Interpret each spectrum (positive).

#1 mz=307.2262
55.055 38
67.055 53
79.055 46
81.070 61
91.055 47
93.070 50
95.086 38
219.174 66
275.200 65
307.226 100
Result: Ion formula C19H31O3+; adduct and structure open. (p = 1.00). Observed at 3.1 min.
Assigned peaks: 307.226 = C19H31O3+ precursor | 219.174 = C15H23O+ (loss of C4H8O2) | 95.086 = C7H11+ | 93.070 = C7H9+ | 91.055 = C7H7+ | 81.070 = C6H9+ | 79.055 = C6H7+ | 67.055 = C5H7+ | 55.055 = C4H7+
Structure candidates for C19H30O3 [M+H]+, most likely first: CCC=CCC1C(=O)C=CC1CCCCCCCC(=O)OC: 10% | not listed: 90%

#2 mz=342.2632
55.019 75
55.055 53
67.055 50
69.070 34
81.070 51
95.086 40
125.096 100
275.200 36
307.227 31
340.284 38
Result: Likely formula C19H32O4 ([M+NH4]+, ion C19H36NO4+). (p = 0.97). Observed at 3.1 min.
Assigned peaks: 307.227 = C19H31O3+ (loss of H2O + NH3) | 125.096 = C8H13O+ | 95.086 = C7H11+ | 81.070 = C6H9+ | 69.070 = C5H9+ | 67.055 = C5H7+ | 55.055 = C4H7+ | 55.019 = C3H3O+
Structure candidates for C19H32O4 [M+NH4]+, most likely first: methyl 9-oxo-11-(3-pentyloxiran-2-ylidene)undecanoate, CCCCCC1OC1=CCC(=O)CCCCCCCC(=O)OC: 6% | not listed: 94%

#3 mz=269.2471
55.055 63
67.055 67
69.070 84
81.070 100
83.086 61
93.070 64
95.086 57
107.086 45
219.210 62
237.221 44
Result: Ion formula C17H33O2+; adduct and structure open. (p = 1.00). Observed at 3.1 min.
Assigned peaks: 237.221 = C16H29O+ (loss of CH4O) | 219.210 = C16H27+ (loss of CH6O2) | 107.086 = C8H11+ (loss of C9H22O2) | 95.086 = C7H11+ (loss of C10H22O2) | 93.070 = C7H9+ (loss of C10H24O2) | 83.086 = C6H11+ (loss of C11H22O2) | 81.070 = C6H9+ (loss of C11H24O2) | 69.070 = C5H9+ | 67.055 = C5H7+ | 55.055 = C4H7+

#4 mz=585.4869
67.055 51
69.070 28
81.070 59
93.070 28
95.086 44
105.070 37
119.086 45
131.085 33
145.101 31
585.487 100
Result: Ion formula C38H65O4+; adduct and structure open. (p = 0.96). Observed at 3.2 min.
Assigned peaks: 585.487 = C38H65O4+ precursor | 145.101 = C11H13+ | 131.085 = C10H11+ | 119.086 = C9H11+ | 105.070 = C8H9+ | 95.086 = C7H11+ | 93.070 = C7H9+ | 81.070 = C6H9+ | 69.070 = C5H9+ | 67.055 = C5H7+

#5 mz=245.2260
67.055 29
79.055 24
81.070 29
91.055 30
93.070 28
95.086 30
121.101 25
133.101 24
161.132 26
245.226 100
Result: Ion formula C18H29+; adduct and structure open. (p = 1.00). Observed at 3.2 min.
Assigned peaks: 245.226 = C18H29+ precursor | 161.132 = C12H17+ (loss of C6H12) | 133.101 = C10H13+ (loss of C8H16) | 95.086 = C7H11+ (loss of C11H18) | 93.070 = C7H9+ (loss of C11H20) | 91.055 = C7H7+ (loss of C11H22) | 81.070 = C6H9+ (loss of C12H20) | 79.055 = C6H7+ (loss of C12H22) | 67.055 = C5H7+ (loss of C13H22)

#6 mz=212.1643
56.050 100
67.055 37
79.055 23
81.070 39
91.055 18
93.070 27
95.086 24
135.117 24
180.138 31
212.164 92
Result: Ion formula C12H22NO2+; adduct and structure open. (p = 0.99). Observed at 3.2 min.
Assigned peaks: 212.164 = C12H22NO2+ precursor | 180.138 = C11H18NO+ (loss of CH4O) | 135.117 = C10H15+ (loss of C2H7NO2) | 95.086 = C7H11+ (loss of C5H11NO2) | 93.070 = C7H9+ (loss of C5H13NO2) | 91.055 = C7H7+ (loss of C5H15NO2) | 81.070 = C6H9+ (loss of C6H13NO2) | 79.055 = C6H7+ (loss of C6H15NO2) | 67.055 = C5H7+ (loss of C7H15NO2) | 56.050 = C3H6N+ (loss of C9H16O2)

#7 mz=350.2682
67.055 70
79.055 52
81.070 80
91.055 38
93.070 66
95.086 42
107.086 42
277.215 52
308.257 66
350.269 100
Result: Ion formula C21H36NO3+; adduct and structure open. (p = 1.00). Observed at 3.2 min.
Assigned peaks: 350.269 = C21H36NO3+ precursor | 107.086 = C8H11+ | 95.086 = C7H11+ | 93.070 = C7H9+ | 91.055 = C7H7+ | 81.070 = C6H9+ | 79.055 = C6H7+ | 67.055 = C5H7+

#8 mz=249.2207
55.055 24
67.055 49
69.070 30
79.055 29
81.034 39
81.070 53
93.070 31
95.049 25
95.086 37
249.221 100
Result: Ion formula C17H29O+; adduct and structure open. (p = 1.00). Observed at 3.2 min.
Assigned peaks: 249.221 = C17H29O+ precursor | 95.086 = C7H11+ (loss of C10H18O) | 95.049 = C6H7O+ (loss of C11H22) | 93.070 = C7H9+ (loss of C10H20O) | 81.070 = C6H9+ (loss of C11H20O) | 81.034 = C5H5O+ (loss of C12H24) | 79.055 = C6H7+ (loss of C11H22O) | 69.070 = C5H9+ (loss of C12H20O) | 67.055 = C5H7+ (loss of C12H22O) | 55.055 = C4H7+ (loss of C13H22O)

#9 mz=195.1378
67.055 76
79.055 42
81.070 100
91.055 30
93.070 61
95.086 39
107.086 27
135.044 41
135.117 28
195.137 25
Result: Ion formula C12H19O2+; adduct and structure open. (p = 1.00). Observed at 3.2 min.
Assigned peaks: 195.137 = C12H19O2+ precursor | 135.117 = C10H15+ (loss of C2H4O2) | 107.086 = C8H11+ (loss of C4H8O2) | 95.086 = C7H11+ (loss of C5H8O2) | 93.070 = C7H9+ (loss of C5H10O2) | 91.055 = C7H7+ (loss of C5H12O2) | 81.070 = C6H9+ (loss of C6H10O2) | 79.055 = C6H7+ (loss of C6H12O2) | 67.055 = C5H7+ (loss of C7H12O2)

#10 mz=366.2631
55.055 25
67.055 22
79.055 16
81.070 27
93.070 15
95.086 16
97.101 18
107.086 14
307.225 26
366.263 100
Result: Ion formula C21H36NO4+; adduct and structure open. (p = 0.99). Observed at 3.3 min.
Assigned peaks: 366.263 = C21H36NO4+ precursor | 107.086 = C8H11+ | 97.101 = C7H13+ | 95.086 = C7H11+ | 93.070 = C7H9+ | 81.070 = C6H9+ | 79.055 = C6H7+ | 67.055 = C5H7+ | 55.055 = C4H7+

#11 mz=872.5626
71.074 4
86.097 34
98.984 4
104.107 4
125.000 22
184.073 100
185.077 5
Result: Not annotated. Observed at 3.3 min.

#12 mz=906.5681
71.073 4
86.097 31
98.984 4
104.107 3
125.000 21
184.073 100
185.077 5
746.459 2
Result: No confident match or formula. Observed at 3.3 min.

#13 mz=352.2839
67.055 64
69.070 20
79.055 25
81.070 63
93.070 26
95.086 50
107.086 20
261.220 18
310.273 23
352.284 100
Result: Ion formula C21H38NO3+; adduct and structure open. (p = 0.99). Observed at 3.3 min.
Assigned peaks: 352.284 = C21H38NO3+ precursor | 107.086 = C8H11+ | 95.086 = C7H11+ | 93.070 = C7H9+ | 81.070 = C6H9+ | 79.055 = C6H7+ | 69.070 = C5H9+ | 67.055 = C5H7+

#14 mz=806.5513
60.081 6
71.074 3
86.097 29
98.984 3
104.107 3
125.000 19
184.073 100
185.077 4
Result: Ion formula C42H81NO11P+; adduct and structure open. Likely class: Glycerophospholipids. (p = 0.96). Observed at 3.3 min.
Assigned peaks: 184.073 = C5H15NO4P+ | 125.000 = C2H6O4P+ | 86.097 = C5H12N+ | 60.081 = C3H10N+

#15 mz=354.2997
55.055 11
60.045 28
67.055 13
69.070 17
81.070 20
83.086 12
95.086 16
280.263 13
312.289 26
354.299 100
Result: Ion formula C21H40NO3+; adduct and structure open. Likely class: Fatty Acyls. (p = 1.00). Observed at 3.4 min.
Assigned peaks: 354.299 = C21H40NO3+ precursor | 312.289 = C19H38NO2+ (loss of C2H2O) | 280.263 = C18H34NO+ (loss of C3H6O2) | 95.086 = C7H11+ | 83.086 = C6H11+ | 81.070 = C6H9+ | 69.070 = C5H9+ | 67.055 = C5H7+ | 60.045 = C2H6NO+ | 55.055 = C4H7+

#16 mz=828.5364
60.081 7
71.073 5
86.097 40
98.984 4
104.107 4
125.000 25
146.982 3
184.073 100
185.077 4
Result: Ion formula C42H80NNaO11P+; adduct and structure open. Likely class: Glycerophospholipids. Another ion of the same compound would help confirm this. (p = 0.91). Observed at 3.4 min.
Assigned peaks: 86.097 = C5H12N+ | 60.081 = C3H10N+

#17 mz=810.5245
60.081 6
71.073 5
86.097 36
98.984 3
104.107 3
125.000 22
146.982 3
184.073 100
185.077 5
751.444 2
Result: Ion formula C44H77NO10P+; adduct and structure open. Likely class: Glycerophospholipids. (p = 0.99). Observed at 3.4 min.
Assigned peaks: 184.073 = C5H15NO4P+ | 125.000 = C2H6O4P+ | 86.097 = C5H12N+ | 60.081 = C3H10N+
Structure candidates, most likely first: CCCCCC=CCC1C=CC(=O)C1=CC1OC1CCCC(=O)OC(COC(=O)CCCCCCCCCCCCCCC)COP(=O)(O)OCC[N+](C)(C)C as [M]+: 9% | CCC=CCC=CC=CC(O)CCCCCCCC(=O)OCC(COP(=O)(O)OCC[N+](C)(C)C)OC(=O)CCCCCCCCc1oc(CCC)c(C)c1C as [M+H]+: 5% | CCC=CCC=CC=CC(O)CCCCCCCC(=O)OC(COC(=O)CCCCCCCCc1oc(CCC)c(C)c1C)COP(=O)(O)OCC[N+](C)(C)C as [M+H]+: 4% | CCC=CCC(O)C=CC=CCCCCCCCC(=O)OCC(COP(=O)(O)OCC[N+](C)(C)C)OC(=O)CCCCCCCCc1oc(CCC)c(C)c1C as [M+H]+: 3% | not listed: 79%

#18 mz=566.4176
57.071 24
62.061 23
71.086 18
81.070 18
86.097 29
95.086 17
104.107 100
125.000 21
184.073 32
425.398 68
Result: Ion formula C29H61NO7P+; adduct and structure open. Likely class: Glycerophospholipids. (p = 0.99). Observed at 3.4 min.
Assigned peaks: 425.398 = C27H53O3+ (loss of C2H8NO4P) | 184.073 = C5H15NO4P+ | 125.000 = C2H6O4P+ | 104.107 = C5H14NO+ | 95.086 = C7H11+ | 86.097 = C5H12N+ | 81.070 = C6H9+ | 71.086 = C5H11+ | 62.061 = C2H8NO+ | 57.071 = C4H9+

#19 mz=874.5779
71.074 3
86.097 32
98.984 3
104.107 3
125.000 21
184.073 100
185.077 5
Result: No confident match or formula. Observed at 3.4 min.

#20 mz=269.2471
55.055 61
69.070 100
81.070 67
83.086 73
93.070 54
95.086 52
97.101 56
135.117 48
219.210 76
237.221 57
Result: Ion formula C17H33O2+; adduct and structure open. Likely class: Fatty Acyls. (p = 1.00). Observed at 3.5 min.
Assigned peaks: 237.221 = C16H29O+ (loss of CH4O) | 219.210 = C16H27+ (loss of CH6O2) | 135.117 = C10H15+ (loss of C7H18O2) | 97.101 = C7H13+ (loss of C10H20O2) | 95.086 = C7H11+ (loss of C10H22O2) | 93.070 = C7H9+ (loss of C10H24O2) | 83.086 = C6H11+ (loss of C11H22O2) | 81.070 = C6H9+ (loss of C11H24O2) | 69.070 = C5H9+ | 55.055 = C4H7+
Structure candidates for C17H34O3 [M+H-H2O]+, most likely first: methyl 7-hydroxyhexadecanoate, CCCCCCCCCC(O)CCCCCC(=O)OC: 7% | methyl 10-hydroxyhexadecanoate, CCCCCCC(O)CCCCCCCCC(=O)OC: 7% | methyl 8-hydroxyhexadecanoate, CCCCCCCCC(O)CCCCCCC(=O)OC: 6% | methyl 6-hydroxyhexadecanoate, CCCCCCCCCCC(O)CCCCC(=O)OC: 5% | methyl 9-hydroxyhexadecanoate, CCCCCCCC(O)CCCCCCCC(=O)OC: 3% | not listed: 72%

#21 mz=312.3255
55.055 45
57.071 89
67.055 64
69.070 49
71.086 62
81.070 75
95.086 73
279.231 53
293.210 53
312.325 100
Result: Likely formula C20H38O ([M+NH4]+, ion C20H42NO+). (p = 0.83). Observed at 3.5 min.
Assigned peaks: 312.325 = C20H42NO+ precursor | 95.086 = C7H11+ | 81.070 = C6H9+ | 71.086 = C5H11+ | 69.070 = C5H9+ | 67.055 = C5H7+ | 57.071 = C4H9+ | 55.055 = C4H7+

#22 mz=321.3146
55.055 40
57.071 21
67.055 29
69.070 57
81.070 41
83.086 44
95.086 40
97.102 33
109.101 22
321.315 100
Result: Ion formula C22H41O+; adduct and structure open. Likely class: Fatty Acyls. (p = 1.00). Observed at 3.5 min.
Assigned peaks: 321.315 = C22H41O+ precursor | 109.101 = C8H13+ | 97.102 = C7H13+ | 95.086 = C7H11+ | 83.086 = C6H11+ | 81.070 = C6H9+ | 69.070 = C5H9+ | 67.055 = C5H7+ | 57.071 = C4H9+ | 55.055 = C4H7+

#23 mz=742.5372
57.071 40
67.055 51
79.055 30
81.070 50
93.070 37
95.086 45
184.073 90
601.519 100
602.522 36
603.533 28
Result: Ion formula C41H77NO8P+; adduct and structure open. Likely class: Glycerophospholipids. (p = 1.00). Observed at 3.6 min.
Assigned peaks: 603.533 = C39H71O4+ (loss of C2H6NO4P) | 601.519 = C39H69O4+ (loss of C2H8NO4P) | 184.073 = C5H15NO4P+ | 95.086 = C7H11+ | 93.070 = C7H9+ | 81.070 = C6H9+ | 79.055 = C6H7+ | 67.055 = C5H7+ | 57.071 = C4H9+

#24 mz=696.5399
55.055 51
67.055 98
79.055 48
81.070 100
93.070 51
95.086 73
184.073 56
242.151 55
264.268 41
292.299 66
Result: hexosylceramide; HexCer 34:3;O2; C40H73NO8; [M+H]+. Sum composition; the individual chains are not resolved. Observed at 3.6 min.
Assigned peaks: 95.086 = C7H11+ | 93.070 = C7H9+ | 81.070 = C6H9+ | 79.055 = C6H7+ | 67.055 = C5H7+ | 55.055 = C4H7+

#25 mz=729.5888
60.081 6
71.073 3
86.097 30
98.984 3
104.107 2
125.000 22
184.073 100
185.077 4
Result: sphingomyelin; SM 36:2;O2; C41H81N2O6P; [M+H]+. Sum composition; the individual chains are not resolved. Observed at 3.7 min.
Assigned peaks: 184.073 = C5H15NO4P+ | 125.000 = C2H6O4P+ | 86.097 = C5H12N+ | 60.081 = C3H10N+

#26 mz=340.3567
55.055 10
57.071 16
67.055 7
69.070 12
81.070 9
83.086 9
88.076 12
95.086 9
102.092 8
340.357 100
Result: Likely formula C22H45NO ([M+H]+, ion C22H46NO+). (p = 0.75). Observed at 3.7 min.
Assigned peaks: 340.357 = C22H46NO+ precursor | 102.092 = C5H12NO+ | 95.086 = C7H11+ | 88.076 = C4H10NO+ | 83.086 = C6H11+ | 81.070 = C6H9+ | 69.070 = C5H9+ | 67.055 = C5H7+ | 57.071 = C4H9+ | 55.055 = C4H7+
Structure candidates for C22H45NO [M+H]+, most likely first: Docosanamide, CCCCCCCCCCCCCCCCCCCCCC(N)=O: 23% | not listed: 77%

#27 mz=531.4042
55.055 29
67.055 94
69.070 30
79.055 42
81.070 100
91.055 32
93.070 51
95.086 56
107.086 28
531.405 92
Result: Ion formula C33H55O5+; adduct and structure open. (p = 0.99). Observed at 3.8 min.
Assigned peaks: 531.405 = C33H55O5+ precursor | 107.086 = C8H11+ | 95.086 = C7H11+ | 93.070 = C7H9+ | 91.055 = C7H7+ | 81.070 = C6H9+ | 79.055 = C6H7+ | 69.070 = C5H9+ | 67.055 = C5H7+ | 55.055 = C4H7+

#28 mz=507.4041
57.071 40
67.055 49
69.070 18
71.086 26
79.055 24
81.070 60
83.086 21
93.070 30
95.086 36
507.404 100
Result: Best ion formula, uncertain: C31H55O5+. Observed at 3.9 min.
Assigned peaks: 507.404 = C31H55O5+ precursor | 95.086 = C7H11+ | 93.070 = C7H9+ | 83.086 = C6H11+ | 81.070 = C6H9+ | 79.055 = C6H7+ | 71.086 = C5H11+ | 69.070 = C5H9+ | 67.055 = C5H7+ | 57.071 = C4H9+

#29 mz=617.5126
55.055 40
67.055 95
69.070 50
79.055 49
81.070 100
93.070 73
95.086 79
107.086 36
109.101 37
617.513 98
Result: Best ion formula, uncertain: C39H69O5+. (p = 0.70). Observed at 3.9 min.
Assigned peaks: 617.513 = C39H69O5+ precursor | 109.101 = C8H13+ | 107.086 = C8H11+ | 95.086 = C7H11+ | 93.070 = C7H9+ | 81.070 = C6H9+ | 79.055 = C6H7+ | 69.070 = C5H9+ | 67.055 = C5H7+ | 55.055 = C4H7+

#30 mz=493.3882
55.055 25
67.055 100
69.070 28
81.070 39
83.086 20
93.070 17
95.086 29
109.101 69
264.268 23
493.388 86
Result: Ion formula C30H53O5+; adduct and structure open. (p = 0.92). Observed at 3.9 min.
Assigned peaks: 493.388 = C30H53O5+ precursor | 109.101 = C8H13+ | 95.086 = C7H11+ | 93.070 = C7H9+ | 83.086 = C6H11+ | 81.070 = C6H9+ | 69.070 = C5H9+ | 67.055 = C5H7+ | 55.055 = C4H7+

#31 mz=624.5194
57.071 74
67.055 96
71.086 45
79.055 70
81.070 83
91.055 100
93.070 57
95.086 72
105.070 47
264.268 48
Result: Ion formula C37H70NO6+; adduct and structure open. (p = 0.95). Observed at 4.0 min.
Assigned peaks: 264.268 = C18H34N+ | 105.070 = C8H9+ | 95.086 = C7H11+ | 93.070 = C7H9+ | 91.055 = C7H7+ | 81.070 = C6H9+ | 79.055 = C6H7+ | 71.086 = C5H11+ | 67.055 = C5H7+ | 57.071 = C4H9+

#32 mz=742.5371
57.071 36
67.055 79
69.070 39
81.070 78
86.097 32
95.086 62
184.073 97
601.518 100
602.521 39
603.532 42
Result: Ion formula C39H78NNaO8P+; adduct and structure open. Likely class: Glycerophospholipids. Another ion of the same compound would help confirm this. (p = 0.92). Observed at 4.0 min.
Assigned peaks: 603.532 = C37H72NaO4+ (loss of C2H6NO4P) | 601.518 = C37H70NaO4+ (loss of C2H8NO4P) | 95.086 = C7H11+ | 86.097 = C5H12N+ | 81.070 = C6H9+ | 69.070 = C5H9+ | 67.055 = C5H7+ | 57.071 = C4H9+

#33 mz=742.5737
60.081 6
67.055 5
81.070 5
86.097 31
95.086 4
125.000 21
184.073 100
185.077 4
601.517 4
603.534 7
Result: Level 3: PC O-34:3 | C42H80NO7P | [M+H]+. Only the total of carbons and double bonds is known. Observed at 4.1 min.
Assigned peaks: 603.534 = C39H71O4+ (loss of C3H10NO3P) | 184.073 = C5H15NO4P+ | 125.000 = C2H6O4P+ | 86.097 = C5H12N+ | 81.070 = C6H9+ | 67.055 = C5H7+ | 60.081 = C3H10N+

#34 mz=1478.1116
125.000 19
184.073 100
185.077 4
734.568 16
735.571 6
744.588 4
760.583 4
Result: No annotation. Observed at 4.1 min.

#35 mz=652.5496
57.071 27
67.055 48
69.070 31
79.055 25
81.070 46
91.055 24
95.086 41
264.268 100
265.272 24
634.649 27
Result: Ion formula C39H74NO6+; adduct and structure open. Likely class: Glycerolipids. Another ion of the same compound would help confirm this. (p = 0.95). Observed at 4.2 min.
Assigned peaks: 264.268 = C18H34N+ | 95.086 = C7H11+ | 91.055 = C7H7+ | 81.070 = C6H9+ | 79.055 = C6H7+ | 69.070 = C5H9+ | 67.055 = C5H7+ | 57.071 = C4H9+

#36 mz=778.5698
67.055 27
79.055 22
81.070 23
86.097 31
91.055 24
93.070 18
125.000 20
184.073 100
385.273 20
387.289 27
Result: Ion formula C45H81NO7P+; adduct and structure open. Likely class: Glycerophospholipids. (p = 1.00). Observed at 4.2 min.
Assigned peaks: 387.289 = C25H39O3+ | 184.073 = C5H15NO4P+ | 125.000 = C2H6O4P+ | 93.070 = C7H9+ | 91.055 = C7H7+ | 86.097 = C5H12N+ | 81.070 = C6H9+ | 79.055 = C6H7+ | 67.055 = C5H7+

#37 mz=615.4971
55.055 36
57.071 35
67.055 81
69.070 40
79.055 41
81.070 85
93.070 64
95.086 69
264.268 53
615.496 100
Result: Likely formula C39H66O5 ([M+H]+, ion C39H67O5+). Likely class: Glycerolipids. (p = 0.93). Observed at 4.2 min.
Assigned peaks: 615.496 = C39H67O5+ precursor | 95.086 = C7H11+ | 93.070 = C7H9+ | 81.070 = C6H9+ | 79.055 = C6H7+ | 69.070 = C5H9+ | 67.055 = C5H7+ | 57.071 = C4H9+ | 55.055 = C4H7+

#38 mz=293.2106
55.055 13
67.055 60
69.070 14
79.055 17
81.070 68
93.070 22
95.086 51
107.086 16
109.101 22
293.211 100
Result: Ion formula C18H29O3+; adduct and structure open. Likely class: Fatty Acyls. May be an in-source fragment. (p = 1.00). Observed at 4.3 min.
Assigned peaks: 293.211 = C18H29O3+ precursor | 109.101 = C8H13+ (loss of C10H16O3) | 107.086 = C8H11+ (loss of C10H18O3) | 95.086 = C7H11+ (loss of C11H18O3) | 93.070 = C7H9+ | 81.070 = C6H9+ | 79.055 = C6H7+ | 69.070 = C5H9+ | 67.055 = C5H7+ | 55.055 = C4H7+

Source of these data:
Sample origin: Mus musculus
MS platform: Q Exactive Plus
Study design: Mice infected with Trypanosoma cruzi were treated with carnitine, benznidazole or vehicle, and compared with uninfected mice. Liver and oesophagus metabolomes were profiled at day 17 after infection to test how carnitine supplementation alters infection-induced metabolic changes.
Preparation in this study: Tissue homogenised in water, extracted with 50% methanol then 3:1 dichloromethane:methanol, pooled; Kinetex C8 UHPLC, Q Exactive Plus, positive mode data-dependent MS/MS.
Treatment: uninfected, no treatment
Time: 17 days after infection
Health: healthy
Strain: C3H/HeJ
Material: oesophagus
Method: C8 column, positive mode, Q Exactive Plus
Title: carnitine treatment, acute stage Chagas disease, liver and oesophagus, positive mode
